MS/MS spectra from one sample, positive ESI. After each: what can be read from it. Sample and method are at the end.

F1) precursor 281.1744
m/z 53.039  111 (C4H5+), 55.019  50 (C3H3O+), 55.055  557 (C4H7+), 57.034  451 (C3H5O+), 67.055  999 (C5H7+), 69.034  41 (C4H5O+), 69.070  191 (C5H9+), 71.050  48 (C4H7O+), 79.055  949 (C6H7+), 81.034  162 (C5H5O+), 81.070  711 (C6H9+), 83.050  458 (C5H7O+ loss of C11H18O3), 83.086  93 (C6H11+ loss of C10H14O4), 91.055  824 (C7H7+ loss of C9H18O4), 92.092  94, 93.070  594 (C7H9+ loss of C9H16O4), 95.049  356 (C6H7O+ loss of C10H18O3), 95.086  514 (C7H11+ loss of C9H14O4), 97.065  50 (C6H9O+ loss of C10H16O3), 105.070  583 (C8H9+ loss of C8H16O4), 107.049  52 (C7H7O+ loss of C9H18O3), 107.086  251 (C8H11+ loss of C8H14O4), 109.065  55 (C7H9O+ loss of C9H16O3), 109.101  44 (C8H13+ loss of C8H12O4), 117.070  117 (C9H9+ loss of C7H16O4), 119.086  416 (C9H11+ loss of C7H14O4), 121.101  47 (C9H13+ loss of C7H12O4), 129.070  164 (C10H9+ loss of C6H16O4), 133.101  123 (C10H13+ loss of C6H12O4), 143.086  118 (C11H11+ loss of C5H14O4), 145.101  106 (C11H13+ loss of C5H12O4), 147.117  283 (C11H15+ loss of C5H10O4), 161.133  105 (C12H17+ loss of C4H8O4), 171.117  145 (C13H15+ loss of C3H10O4), 207.138  112 (C13H19O2+ loss of C3H6O2), 281.174  562 (C16H25O4+ (precursor)).
Interpretation: The ion is C16H25O4+. Collision energy 27.5.

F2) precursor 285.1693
m/z 53.039  37, 55.055  96 (C4H7+), 57.034  73 (C3H5O+), 67.055  113 (C5H7+), 69.034  41 (C4H5O+), 69.070  34, 79.055  163 (C6H7+), 81.034  999 (C5H5O+), 81.070  121 (C6H9+), 83.050  62 (C5H7O+), 83.086  140 (C6H11+), 85.029  32, 91.055  159 (C7H7+ loss of C8H18O5), 93.070  68 (C7H9+ loss of C8H16O5), 95.049  245 (C6H7O+ loss of C9H18O4), 95.086  38, 97.029  26, 105.034  115 (C7H5O+ loss of C8H20O4), 105.070  129 (C8H9+ loss of C7H16O5), 107.049  66 (C7H7O+ loss of C8H18O4), 107.086  46 (C8H11+ loss of C7H14O5), 111.081  50 (C7H11O+ loss of C8H14O4), 119.085  91 (C9H11+ loss of C6H14O5), 121.101  44 (C9H13+ loss of C6H12O5), 129.070  83 (C10H9+ loss of C5H16O5), 131.085  53 (C10H11+ loss of C5H14O5), 133.064  26, 133.101  42 (C10H13+ loss of C5H12O5), 142.078  28, 147.080  29, 147.116  39, 149.096  36, 157.101  66 (C12H13+ loss of C3H12O5), 175.111  54 (C12H15O+ loss of C3H10O4), 193.122  224 (C12H17O2+ loss of C3H8O3), 267.158  82.
Interpretation: C15H25O5+; most likely C15H24O5 as [M+H]+. No structure assigned. Collision energy 27.5.
Structure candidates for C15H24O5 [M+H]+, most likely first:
11% O=C(CCCCCCCc1ccco1)OCC(O)CO (in silico)
10% CCC=CCC1C(=O)CCC1CC(=O)OCC(O)CO
79% something else

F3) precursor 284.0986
m/z 57.034  11 (C3H5O+), 59.050  17, 61.029  14, 69.034  26, 85.029  68, 87.044  69, 97.029  26, 105.055  25, 110.035  29 (C4H4N3O+ loss of C6H10N2O4), 127.039  19, 128.046  16 (C4H6N3O2+ loss of C6H8N2O3), 135.030  55, 145.049  22, 152.056  999 (C5H6N5O+ from *n1cnc2c(O)nc(=N)[nH]c21), 153.040  114 (C5H5N4O2+ loss of C5H9NO3).
Interpretation: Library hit: Guanosine; C10H13N5O5; [M+H]+; N=c1nc(O)c2ncn(C3OC(CO)C(O)C3O)c2[nH]1. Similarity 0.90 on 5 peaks. Collision energy 27.5.

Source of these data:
Species named by the depositors: Prunus persica
MS platform: Q Exactive
Title: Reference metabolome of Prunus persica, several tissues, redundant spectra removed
